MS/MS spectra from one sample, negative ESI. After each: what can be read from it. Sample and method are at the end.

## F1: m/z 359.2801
• (359.2800,100) precursor
• (313.2383,7) C18H33O4- (loss of C2H6O)
• (341.2697,2) C20H37O4- (loss of H2O)
• (357.2649,1)
• (57.0345,1) C3H5O-
• (311.2587,1)
• (311.2211,1)
• (69.0345,1) C4H5O-
• (314.2421,1)
Result: Ion C20H39O5-, likely [M-H]- of C20H40O5; structure open. Class: Fatty Acyls. Confidence 0.99. CE 27.5.
Possible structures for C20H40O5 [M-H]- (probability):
10% ethyl 9,10,18-trihydroxyoctadecanoate, CCOC(=O)CCCCCCCC(O)C(O)CCCCCCCCO
90% none of these

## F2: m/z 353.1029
• (353.1028,100) precursor
• (133.0296,8) C8H5O2-
• (151.0763,8) C9H11O2-
• (175.0401,5) C10H7O3-
• (298.0483,5) C16H10O6-•
• (149.0245,5) C8H5O3-
• (199.0401,5) C12H7O3-
• (285.1138,5)
• (297.0403,4) C16H9O6- (loss of C4H8)
• (136.0165,4) C7H4O3-•
• (201.0195,4)
• (284.0319,4)
• (133.0658,3) C9H9O-
• (109.0661,3) C7H9O-
• (163.0039,2)
• (226.0634,2) C14H10O3-•
• (108.0217,2) C6H4O2-•
• (240.0418,2)
Result: The ion is C20H17O6-. Confidence 1.00. CE 27.5.

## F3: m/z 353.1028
• (353.1028,100) precursor
• (282.0532,72) C16H10O5-•
• (283.0597,21)
• (281.0454,17) C16H9O5- (loss of C4H8O)
• (267.0297,13)
• (253.0504,9) C15H9O4-
• (239.0349,8)
• (268.0368,6)
• (146.0374,5)
• (225.0556,4) C14H9O3-
• (254.0567,3)
• (211.0403,3) C13H7O3-
Result: The ion is C20H17O6-. Class: Isoflavonoids. Confidence 1.00. CE 27.5.

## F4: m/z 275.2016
• (275.2015,100) precursor
• (231.2118,8) C17H27- (loss of CO2)
• (59.0138,4) C2H3O2-
• (177.1642,1) C13H21- (loss of C5H6O2)
• (70.9125,1)
• (257.1906,1) C18H25O- (loss of H2O)
• (121.0085,1)
• (158.8984,1)
Result: The ion is C18H27O2-. Class: Fatty Acyls. Confidence 1.00. CE 27.5.

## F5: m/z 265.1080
• (180.0427,100) C9H8O4-•
• (136.0530,54) C8H8O2-•
• (121.0295,52) C7H5O2-
• (265.1082,44) precursor
• (191.1076,31) C12H15O2- (loss of C2H2O3)
• (235.0973,27) C13H15O4- (loss of CH2O)
• (175.0764,8) C11H11O2- (loss of C3H6O3)
• (163.0767,7) C10H11O2-
• (163.0402,6) C9H7O3-
• (193.0867,6) C11H13O3- (loss of C3H4O2)
• (221.1181,4) C13H17O3- (loss of CO2)
Result: Ion C14H17O5-, likely [M-H]- of C14H18O5; structure open. Confidence 0.99. CE 27.5.

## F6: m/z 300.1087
• (138.0560,100) C7H8NO2-
• (300.1086,14) precursor
• (123.0326,6)
• (180.0665,6) C9H10NO3-
Result: The ion is C13H18NO7-. Confidence 1.00. CE 27.5.

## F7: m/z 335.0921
• (335.0922,100) precursor
• (305.0453,14)
• (319.0608,12) C19H11O5- (loss of CH4)
• (320.0677,6)
• (317.0815,4)
• (291.0654,3)
• (151.0036,2)
• (176.0112,2)
• (63.0240,1) C5H3-
• (306.0487,1)
• (107.0139,1)
• (177.0188,1) C9H5O4-
• (65.0033,1) C4HO-
• (83.0136,1) C4H3O2-
• (167.0504,1) C12H7O-
• (181.0657,1) C13H9O-
• (183.0811,1) C13H11O-
• (225.0913,1)
Result: The ion is C20H15O5-. Class: Isoflavonoids. Confidence 1.00. CE 27.5.

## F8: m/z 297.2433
• (297.2433,100) precursor
• (279.2326,11) C18H31O2- (loss of H2O)
• (183.1388,5) C11H19O2-
• (199.1336,4) C11H19O3- (loss of C7H14)
• (295.2285,1)
• (113.0973,1) C7H13O-
• (280.2375,1)
• (183.0120,1)
• (155.1442,1) C10H19O-
Result: The ion is C18H33O3-. Class: Fatty Acyls. Confidence 1.00. CE 27.5.

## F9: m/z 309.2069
• (197.1181,100) C11H17O3-
• (309.2067,33) precursor
• (111.0816,31) C7H11O-
• (291.1964,21) C18H27O3- (loss of H2O)
• (211.1334,11) C12H19O3- (loss of C6H10O)
• (169.1229,8) C10H17O2-
• (263.2006,6)
• (171.1022,5) C9H15O3-
• (198.1217,4)
Result: The ion is C18H29O4-. Confidence 1.00. CE 27.5.

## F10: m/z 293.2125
• (293.2123,100) precursor
• (185.1184,10) C10H17O3-
• (125.0972,5) C8H13O-
• (197.1187,3) C11H17O3- (loss of C7H12)
• (275.2012,3)
• (149.0971,2) C10H13O-
• (220.1468,2) C14H20O2-•
• (221.1544,2) C14H21O2- (loss of C4H8O)
• (236.1055,2)
• (249.2222,1) C17H29O- (loss of CO2)
• (59.0138,1) C2H3O2-
• (121.1024,1) C9H13-
• (97.0661,1) C6H9O-
• (96.9606,1)
• (123.0818,1) C8H11O-
• (141.1286,1) C9H17O-
• (171.1030,1) C9H15O3-
• (195.1384,1)
Result: The ion is C18H29O3-. Class: Fatty Acyls. Confidence 1.00. CE 27.5.

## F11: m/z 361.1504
• (155.1078,100) C9H15O2-
• (199.0976,97) C10H15O4-
• (137.0974,13) C9H13O-
• (59.0138,11) C2H3O2-
• (156.1110,6)
• (241.1084,6) C12H17O5-
• (200.1009,5)
Result: The ion is C16H25O9-. Confidence 1.00. CE 27.5.

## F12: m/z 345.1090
• (345.1088,100) precursor
• (132.0455,68) C8H6NO-
• (257.1294,50) C15H17N2O2- (loss of C2O4)
• (133.0535,38) C8H7NO-•
• (301.1190,37) C16H17N2O4- (loss of CO2)
• (165.0432,34) C8H7NO3-•
• (215.1189,15) C13H15N2O-
• (283.1085,15) C16H15N2O3- (loss of CH2O3)
• (214.1235,13) C14H16NO-
• (124.0769,13) C7H10NO-
• (106.0662,12) C7H8N-
• (134.0617,10) C8H8NO-
• (209.0331,9) C9H7NO5-•
• (186.0932,8) C12H12NO-
• (229.0988,7) C13H13N2O2-
• (241.0989,7) C14H13N2O2-
• (213.0669,6) C12H9N2O2-
• (177.0430,5)
Result: Ion C17H17N2O6-, likely [M-H]- of C17H18N2O6; structure open. Confidence 0.98. CE 27.5.

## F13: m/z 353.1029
• (353.1025,100) precursor
• (293.0453,14) C17H9O5- (loss of C3H8O)
• (139.1129,11)
• (295.0608,10) C17H11O5- (loss of C3H6O)
• (294.0518,4)
• (335.0923,3) C20H15O5- (loss of H2O)
• (281.0454,3) C16H9O5- (loss of C4H8O)
• (253.0503,2) C15H9O4-
• (83.0503,2) C5H7O-
• (201.0191,2)
• (214.0268,1)
• (191.0556,1)
• (282.0528,1)
• (305.0453,1)
• (320.0681,1)
• (246.0173,1)
• (319.0604,1)
• (63.0239,1) C5H3-
Result: The ion is C20H17O6-. Confidence 1.00. CE 27.5.

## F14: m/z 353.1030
• (353.1028,100) precursor
• (295.0609,58) C17H11O5- (loss of C3H6O)
• (335.0924,26) C20H15O5- (loss of H2O)
• (293.0451,8)
• (296.0646,6)
• (323.0922,6) C19H15O5- (loss of CH2O)
• (191.0560,6)
• (319.0606,5)
• (305.0456,5)
• (281.0458,4) C16H9O5- (loss of C4H8O)
• (336.0959,3)
• (320.0682,3)
• (159.0451,3) C10H7O2-
• (253.0499,2)
• (294.0512,2)
Result: The ion is C20H17O6-. Class: Isoflavonoids. Confidence 1.00. CE 27.5.

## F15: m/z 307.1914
• (307.1914,100) precursor
• (289.1810,27) C18H25O3- (loss of H2O)
• (261.1858,19) C17H25O2- (loss of CH2O2)
• (205.1598,16) C14H21O-
• (165.1281,8) C11H17O-
• (83.0502,7) C5H7O-
• (59.0138,5) C2H3O2-
• (109.0659,5) C7H9O-
• (163.1126,3) C11H15O-
• (151.1128,3) C10H15O-
• (243.1755,3) C17H23O- (loss of CH2O2 + H2O)
• (71.0138,2) C3H3O2-
• (135.0450,2) C8H7O2-
• (148.0892,2)
• (71.0504,2) C4H7O-
• (262.1892,2)
• (96.9602,2)
• (179.0355,2) C9H7O4-
Result: The ion is C18H27O4-. Confidence 1.00. CE 27.5.

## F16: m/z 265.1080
• (265.1081,100) precursor
• (221.1182,67) C13H17O3- (loss of CO2)
• (137.0609,32) C8H9O2-
• (136.0531,28) C8H8O2-•
• (173.0971,25) C12H13O- (loss of C2H4O4)
• (163.0402,15) C9H7O3-
• (69.0346,13) C4H5O-
• (121.0660,11) C8H9O-
• (121.0296,10) C7H5O2-
• (191.1079,8) C12H15O2- (loss of C2H2O3)
• (199.0766,8) C13H11O2- (loss of CH6O3)
• (247.0979,4) C14H15O4- (loss of H2O)
• (158.0734,4)
• (147.0451,3) C9H7O2-
• (222.1214,3)
• (171.0819,3) C12H11O- (loss of C2H6O4)
Result: Ion C14H17O5-, likely [M-H]- of C14H18O5; structure open. Confidence 0.99. CE 27.5.

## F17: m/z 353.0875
• (191.0560,100) C7H11O6-
• (85.0295,8) C4H5O2-
• (192.0596,4)
Result: Chlorogenic Acid, C16H18O9, [M-H]-, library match (level 2). SMILES c1(O)ccc(C=CC(=O)OC2CC(O)(C(=O)O)CC(O)C2O)cc1O Ambiguous: 1-Caffeoylquinic acid (O=C(C=Cc1ccc(O)c(O)c1)OC1(C(=O)O)CC(O)C(O)C(O)C1) fits too. Belongs to Organic oxygen compounds > Organooxygen compounds. CE 27.5.

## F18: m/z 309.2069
• (309.2064,100) precursor
• (97.0295,66) C5H5O2-
• (171.1026,45) C9H15O3-
• (291.1962,25) C18H27O3- (loss of H2O)
• (137.0973,23) C9H13O-
• (209.1543,8) C13H21O2-
• (69.0346,8) C4H5O-
• (239.1288,7) C13H19O4- (loss of C5H10)
• (152.0842,6)
• (221.1188,6) C13H17O3- (loss of C5H12O)
• (119.0866,5) C9H11-
• (85.0292,5) C4H5O2-
• (151.0760,5) C9H11O2-
• (273.1851,4)
• (211.1341,4) C12H19O3- (loss of C6H10O)
• (111.0811,4) C7H11O-
• (83.0502,3) C5H7O-
• (185.1180,3) C10H17O3-
Result: The ion is C18H29O4-. Confidence 1.00. CE 27.5.

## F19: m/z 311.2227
• (311.2225,100) precursor
• (171.1026,54) C9H15O3-
• (293.2120,17) C18H29O3- (loss of H2O)
• (201.1133,11) C10H17O4-
• (139.1129,11) C9H15O-
• (185.1181,9) C10H17O3-
• (59.0137,6) C2H3O2-
• (211.1341,5) C12H19O3-
• (127.1128,5) C8H15O-
• (183.1016,4)
• (275.2009,3)
• (125.0971,3) C8H13O-
• (155.1078,3) C9H15O2-
• (197.1182,3) C11H17O3-
• (172.1063,2)
Result: The ion is C18H31O4-. Confidence 1.00. CE 27.5.

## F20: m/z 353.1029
• (353.1028,100) precursor
• (283.0610,40) C16H11O5- (loss of C4H6O)
• (281.0454,32) C16H9O5- (loss of C4H8O)
• (282.0523,11)
• (133.0295,7) C8H5O2-
• (314.0429,6)
• (125.0244,5) C6H5O3-
• (253.0505,5) C15H9O4-
• (335.0924,4) C20H15O5- (loss of H2O)
• (284.0633,4)
• (254.0581,3)
• (191.0559,2)
• (117.0345,2) C8H5O-
Result: The ion is C20H17O6-. Class: Isoflavonoids. Confidence 1.00. CE 27.5.

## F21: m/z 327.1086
• (147.0453,100) C9H7O2-
• (165.0557,54) C9H9O3-
• (59.0138,28) C2H3O2-
• (133.0143,20) C4H5O5-
• (135.0452,20) C8H7O2-
• (71.0139,15) C3H3O2-
• (85.0295,11) C4H5O2-
• (89.0245,10) C3H5O3-
• (115.0038,8) C4H3O4-
• (101.0245,7) C4H5O3-
• (327.1089,6) precursor
• (119.0352,4) C4H7O4-
• (148.0488,4)
Result: Ion C15H19O8-, likely [M-H]- of C15H20O8; structure open. Confidence 0.96. CE 27.5.
Possible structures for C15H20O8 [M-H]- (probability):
22% O=C(O)C(Cc1ccccc1)OC1OC(CO)C(O)C(O)C1O (in silico)
78% none of these

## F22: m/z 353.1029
• (283.0609,100) C16H11O5- (loss of C4H6O)
• (353.1028,97) precursor
• (314.0432,10)
• (284.0641,9)
• (133.0294,9) C8H5O2-
• (335.0923,8) C20H15O5- (loss of H2O)
• (282.0529,8)
• (191.0561,6)
• (135.0452,5) C8H7O2-
Result: The ion is C20H17O6-. Class: Isoflavonoids. Confidence 1.00. CE 27.5.

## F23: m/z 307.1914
• (289.1808,100) C18H25O3- (loss of H2O)
• (307.1913,60) precursor
• (245.1908,47) C17H25O- (loss of CH2O3)
• (209.1182,31) C12H17O3- (loss of C6H10O)
• (185.1180,26) C10H17O3-
• (191.1440,23) C13H19O-
• (125.0972,19) C8H13O-
• (163.1128,16) C11H15O-
• (137.0972,16) C9H13O-
• (59.0138,13) C2H3O2-
• (97.0659,12) C6H9O-
• (123.0454,11) C7H7O2-
• (225.1130,11) C12H17O4- (loss of C6H10)
• (207.1022,10) C12H15O3-
• (83.0138,10) C4H3O2-
• (290.1850,8)
• (233.1542,7) C15H21O2- (loss of C3H6O2)
• (123.0814,6) C8H11O-
Result: The ion is C18H27O4-. Confidence 1.00. CE 27.5.

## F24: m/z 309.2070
• (309.2069,100) precursor
• (291.1962,51) C18H27O3- (loss of H2O)
• (171.1025,31) C9H15O3-
• (183.1387,28) C11H19O2-
• (185.1182,27) C10H17O3-
• (155.1077,26) C9H15O2-
• (209.1546,24) C13H21O2-
• (125.0972,19) C8H13O-
• (73.0294,17) C3H5O2-
• (151.0765,16) C9H11O2-
• (211.1341,15) C12H19O3- (loss of C6H10O)
• (281.2132,14) C17H29O3- (loss of CO)
• (59.0137,13) C2H3O2-
• (141.0922,13) C8H13O2-
• (152.0842,10) C9H12O2-•
• (153.1280,9) C10H17O-
• (151.0398,9) C8H7O3-
• (97.0658,8) C6H9O-
Result: The ion is C18H29O4-. Confidence 1.00. CE 27.5.

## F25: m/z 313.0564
• (135.0452,100) C8H7O2-
• (197.0454,19) C9H9O5-
• (133.0143,17) C4H5O5-
• (115.0038,9) C4H3O4-
• (71.0138,8) C3H3O2-
• (72.9930,7) C2HO3-
• (153.0556,5) C8H9O3-
• (179.0350,5) C9H7O4-
• (123.0452,4) C7H7O2-
Result: The ion is C13H13O9-. Confidence 1.00. CE 27.5.

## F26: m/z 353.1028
• (353.1027,100) precursor
• (295.0610,48) C17H11O5- (loss of C3H6O)
• (335.0923,28) C20H15O5- (loss of H2O)
• (323.0921,15) C19H15O5- (loss of CH2O)
• (293.0452,13) C17H9O5- (loss of C3H8O)
• (191.0560,8)
• (305.0459,6)
• (319.0608,5) C19H11O5- (loss of CH6O)
• (117.0345,5) C8H5O-
• (296.0644,5)
• (336.0953,4)
• (253.0504,4) C15H9O4-
• (159.0453,3) C10H7O2-
• (317.0809,3)
• (294.0516,3)
• (320.0679,3)
• (59.0137,2) C2H3O2-
• (281.0455,2) C16H9O5- (loss of C4H8O)
Result: The ion is C20H17O6-. Class: Isoflavonoids. Confidence 1.00. CE 27.5.

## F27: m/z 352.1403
• (146.0460,100) C5H8NO4-
• (102.0561,94) C4H8NO2-
• (128.0355,75) C5H6NO3-
• (352.1396,22) precursor
• (308.1507,11) C16H22NO5- (loss of CO2)
• (179.1078,9) C11H15O2-
• (191.0560,6) C7H11O6-
• (264.1594,4)
Result: Ion C17H22NO7-, likely [M-H]- of C17H23NO7; structure open. Class: Carboxylic acids and derivatives. Confidence 0.99. CE 27.5.

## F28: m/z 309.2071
• (291.1966,100) C18H27O3- (loss of H2O)
• (211.1338,58) C12H19O3- (loss of C6H10O)
• (171.1027,13) C9H15O3-
• (121.1024,10) C9H13-
• (309.2066,9) precursor
• (185.1181,9) C10H17O3-
• (137.0972,8) C9H13O-
• (292.1996,7)
• (125.0973,6) C8H13O-
Result: The ion is C18H29O4-. Class: Fatty Acyls. Confidence 1.00. CE 27.5.

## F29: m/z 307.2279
• (275.2014,100) C18H27O2- (loss of CH4O)
• (307.2275,24) precursor
• (276.2054,10)
• (59.0138,10) C2H3O2-
• (231.2114,5) C17H27- (loss of C2H4O3)
Result: Ion C19H31O3-, likely [M-H]- of C19H32O3; structure open. Class: Fatty Acyls. Confidence 0.97. CE 27.5.
Possible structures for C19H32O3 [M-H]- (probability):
34% 13-methoxyoctadeca-9,11,15-trienoic acid, CCC=CCC(C=CC=CCCCCCCCC(=O)O)OC
11% CCCCCC=CC(C=CCC=CCCCCC(=O)O)OC
6% 9-methoxyoctadeca-10,12,15-trienoic acid, CCC=CCC=CC=CC(CCCCCCCC(=O)O)OC
49% none of these

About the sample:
Source given for the study: Ficus carica
Instrument: Q Exactive
Title: Reference metabolome of Ficus carica, several tissues, redundant spectra removed
